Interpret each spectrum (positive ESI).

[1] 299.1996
strong (>30%): 131.085 [C10H11+] 155.085 [C12H11+] 171.116 [C13H15+] 211.148 [C16H19+] 253.159 [C18H21O+] 253.195 [C19H25+] 299.200 [precursor]
medium (5-30%): 95.086 [C7H11+] 107.086 [C8H11+] 109.101 [C8H13+] 129.070 [C10H9+] 143.085 [C11H11+] 145.101 [C11H13+] 147.116 [C11H15+] 157.101 [C12H13+] 159.117 [C12H15+] 173.096 [C12H13O+] 183.116 [C14H15+] 197.096 [C14H13O+] 197.132 [C15H17+] 209.133 [C16H17+] 254.161
Call: Ion formula C20H27O2+; adduct and structure open. Confidence 1.00. Observed at 8.6 min.

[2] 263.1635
strong (>30%): 199.148 [C15H19+] 217.158 [C15H21O+] 263.164 [precursor]
medium (5-30%): 81.071 [C6H9+] 95.086 [C7H11+] 105.070 [C8H9+] 143.086 [C11H11+] 157.101 [C12H13+] 217.123 [C14H17O2+] 245.044
weak (<5%): 85.065 93.071 121.102 [C9H13+] 145.101 147.117 [C11H15+] 171.897 199.039 218.162 245.117
Call: Ion formula C16H23O3+; adduct and structure open. Confidence 1.00. Observed at 8.6 min.

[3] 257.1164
strong (>30%): 91.055 [C7H7+] 105.034 [C7H5O+] 257.117 [precursor]
medium (5-30%): 131.086 [C10H11+] 133.101 [C10H13+] 151.075 [C9H11O2+] 163.075 [C10H11O2+] 165.055 [C9H9O3+] 171.117 [C13H15+] 211.148 213.090 [C14H13O2+] 221.154
weak (<5%): 93.070 95.086 117.070 119.085 121.101 147.080 169.065 175.148 197.133 203.143
Call: Ion formula C16H17O3+; adduct and structure open. Confidence 0.99. Observed at 8.4 min.

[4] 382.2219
strong (>30%): 255.174 [C18H23O+] 257.190 [C18H25O+] 273.185 [C18H25O2+] 283.168 301.179 [C19H25O3+] 329.173
medium (5-30%): 81.070 [C6H9+] 93.070 [C7H9+] 107.086 [C8H11+] 109.101 [C8H13+] 135.080 [C9H11O+] 145.101 [C11H13+] 147.117 [C11H15+] 149.096 [C10H13O+] 159.116 [C12H15+] 167.107 [C10H15O2+] 193.122 [C12H17O2+] 213.162 231.138 [C15H19O2+] 259.133 319.188 347.184
Call: C20H32NO6+; most likely C20H28O6 as [M+NH4]+. No structure assigned. Confidence 0.98. Observed at 8.6 min.
Structure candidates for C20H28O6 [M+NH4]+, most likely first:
- C=C1CC2(C=O)CC1(O)CCC2C1(C)CCCC(C)(C(=O)O)C1C(=O)O, p=0.09
- C=C1CCC2C(C)(C(=O)O)CCCC2(C)C1CCC(=CC(=O)O)C(=O)O, p=0.04
- other, p=0.87

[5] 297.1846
strong (>30%): 133.065 [C9H9O+] 145.101 [C11H13+] 251.179 [C19H23+] 297.184 [precursor]
medium (5-30%): 93.070 [C7H9+] 95.086 [C7H11+] 107.049 [C7H7O+] 107.086 [C8H11+] 131.086 [C10H11+] 133.101 [C10H13+] 149.023 157.101 [C12H13+] 171.117 [C13H15+] 195.116 [C15H15+] 197.132 [C15H17+] 209.132 [C16H17+] 215.143 [C15H19O+] 223.148 [C17H19+] 233.153 [C15H21O2+] 236.155 [C18H20+•] 252.182 282.161 [C19H22O2+•]
Call: Ion formula C20H25O2+; adduct and structure open. Likely class: Prenol lipids. Confidence 1.00. Observed at 8.4 min.

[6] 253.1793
strong (>30%): 67.055 [C5H7+] 81.070 [C6H9+] 83.049 [C5H7O+] 85.065 [C5H9O+] 93.070 [C7H9+] 95.086 [C7H11+] 105.070 [C8H9+] 107.086 [C8H11+] 108.089 109.102 [C8H13+] 119.086 [C9H11+] 121.101 [C9H13+] 133.101 [C10H13+] 147.117 [C11H15+] 159.117 [C12H15+] 175.148 [C13H19+] 187.148 [C14H19+] 189.163 [C14H21+] 205.159 [C14H21O+] 206.162 217.159 [C15H21O+] 235.169 [C15H23O2+]
Call: C15H25O3+; most likely C15H24O3 as [M+H]+. No structure assigned. Confidence 0.92. Observed at 8.4 min.

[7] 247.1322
strong (>30%): 83.050 [C5H7O+] 93.070 [C7H9+] 147.080 [C10H11O+] 151.111 [C10H15O+] 161.096 [C11H13O+] 161.132 [C12H17+] 165.054 [C9H9O3+] 203.142 [C14H19O+] 231.065
medium (5-30%): 91.055 [C7H7+] 95.086 [C7H11+] 111.081 [C7H11O+] 118.078 [C9H10+•] 119.049 [C8H7O+] 119.086 [C9H11+] 133.101 [C10H13+] 137.060 [C8H9O2+] 159.117 [C12H15+] 175.148 [C13H19+] 185.132 [C14H17+] 231.138 232.068
Call: Ion formula C15H19O3+; adduct and structure open. Confidence 1.00. Observed at 8.4 min.

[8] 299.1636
strong (>30%): 131.085 [C10H11+] 155.085 [C12H11+] 171.117 [C13H15+] 211.148 [C16H19+] 253.159 [C18H21O+] 253.195
medium (5-30%): 95.086 [C7H11+] 107.085 [C8H11+] 109.101 [C8H13+] 129.070 [C10H9+] 143.085 [C11H11+] 145.101 [C11H13+] 147.117 [C11H15+] 157.101 [C12H13+] 159.080 [C11H11O+] 173.096 [C12H13O+] 183.117 [C14H15+] 197.096 [C14H13O+] 197.132 [C15H17+] 209.132 [C16H17+] 254.162 299.163 [precursor]
Call: Ion formula C19H23O3+; adduct and structure open. Confidence 1.00. Observed at 8.6 min.

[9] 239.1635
strong (>30%): 59.050 [C3H7O+] 105.034 [C7H5O+] 163.075
medium (5-30%): 81.070 [C6H9+] 91.055 [C7H7+] 93.070 [C7H9+] 95.086 [C7H11+] 103.076 [C5H11O2+] 106.037 107.086 [C8H11+] 109.101 [C8H13+] 119.086 [C9H11+] 121.101 [C9H13+] 123.081 [C8H11O+] 133.101 [C10H13+] 147.118 [C11H15+] 149.024 149.060 161.132 [C12H17+] 193.122 [C12H17O2+] 221.153 [C14H21O2+] 239.165 [precursor]
Call: Ion formula C14H23O3+; adduct and structure open. Confidence 0.99. Observed at 8.4 min.

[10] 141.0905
strong (>30%): 81.070 [C6H9+] 95.086 [C7H11+] 141.091 [precursor]
medium (5-30%): 55.055 [C4H7+] 60.045 67.055 [C5H7+] 85.029 [C4H5O2+] 85.065 [C5H9O+] 88.076 95.050 [C6H7O+] 97.065 [C6H9O+] 113.060 [C6H9O2+] 113.096 [C7H13O+] 123.081 [C8H11O+]
weak (<5%): 80.106 83.086 [C6H11+] 100.025 123.044
Call: Ion formula C8H13O2+; adduct and structure open. Confidence 1.00. Observed at 8.5 min.

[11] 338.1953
strong (>30%): 107.086 [C8H11+] 123.081 [C8H11O+] 141.091 [C8H13O2+] 173.096 [C12H13O+] 215.143 [C15H19O+] 257.154 [C17H21O2+] 267.174 285.149 [C18H21O3+] 285.183
medium (5-30%): 81.070 [C6H9+] 85.065 [C5H9O+] 95.086 [C7H11+] 125.096 [C8H13O+] 145.102 [C11H13+] 153.091 [C9H13O2+] 187.148 [C14H19+] 243.137 [C16H19O2+] 251.180 257.189 275.165 [C17H23O3+] 303.159 [C18H23O4+] 303.195
Call: C18H28NO5+; most likely C18H24O5 as [M+NH4]+. No structure assigned. Confidence 0.96. Observed at 8.5 min.
Structure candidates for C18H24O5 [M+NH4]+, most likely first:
- CC12CC(=O)C3C(CCC(=O)C3(C)CCC(=O)O)C1CCC2=O, p=0.16
- other, p=0.84

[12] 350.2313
strong (>30%): 251.179 [C19H23+] 269.189 [C19H25O+] 297.184 [C20H25O2+] 315.194
medium (5-30%): 107.086 [C8H11+] 109.101 [C8H13+] 131.085 [C10H11+] 145.101 [C11H13+] 153.090 [C9H13O2+] 157.101 [C12H13+] 171.116 [C13H15+] 195.117 211.148 252.182 257.189 [C18H25O+] 270.192 287.200 [C19H27O2+] 297.076 298.187 315.088 316.198 333.203
Call: C20H32NO4+; most likely C20H28O4 as [M+NH4]+. No structure assigned. Confidence 0.95. Observed at 8.4 min.
Structure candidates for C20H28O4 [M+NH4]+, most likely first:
- CC(C)(O)c1ccc2c(c1)C(O)CC1C(C)(C(=O)O)CCCC21C, p=0.05
- C=C1C(O)CCC2(CO)CCC34C(=O)OC(CC3C)C3CC1C2C34, p=0.03
- 7beta,12alpha-Dihydroxykaurenolide, C=C1CC23CC1C(O)CC2C1(C)CCCC2(C)C(=O)OC(C21)C3O, p=0.03
- other, p=0.89

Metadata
Listed for the study as a whole: Bacteria, Fungi
MS platform: Q Exactive Plus
Material: building material coupon swab
Setting: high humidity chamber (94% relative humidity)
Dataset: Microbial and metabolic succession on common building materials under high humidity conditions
Keywords: metabolomics, built environment
Repository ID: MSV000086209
